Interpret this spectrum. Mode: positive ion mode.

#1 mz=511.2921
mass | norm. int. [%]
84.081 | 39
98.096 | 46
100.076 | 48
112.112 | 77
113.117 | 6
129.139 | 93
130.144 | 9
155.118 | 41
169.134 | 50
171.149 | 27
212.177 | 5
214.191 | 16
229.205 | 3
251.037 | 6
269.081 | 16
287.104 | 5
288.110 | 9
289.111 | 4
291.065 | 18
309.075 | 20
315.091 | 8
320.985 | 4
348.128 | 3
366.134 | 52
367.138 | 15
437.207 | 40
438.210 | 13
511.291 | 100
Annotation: Composition C28H39N4O5+; not identified further. Another ion of the same compound would help confirm this. tR 2.2 min.
Peak assignments: m/z 84.081 C5H10N+; m/z 98.096 C6H12N+; m/z 100.076 C5H10NO+; m/z 112.112 C7H14N+; m/z 129.139 C7H17N2+; m/z 155.118 C8H15N2O+; m/z 169.134 C9H17N2O+; m/z 171.149 C9H19N2O+; m/z 214.191 C11H24N3O+; m/z 269.081 C16H13O4+; m/z 366.134 C21H20NO5+; m/z 437.207 C25H29N2O5+; m/z 511.291 precursor

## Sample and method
Organism: Zea mays
MS platform: Q-Exactive
Preparation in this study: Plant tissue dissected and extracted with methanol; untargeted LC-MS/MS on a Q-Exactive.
Treatment: untreated control
Material: corn plant tissue
Extract: methanol
Data set: Corn-Bacillus Interaction V
Tags: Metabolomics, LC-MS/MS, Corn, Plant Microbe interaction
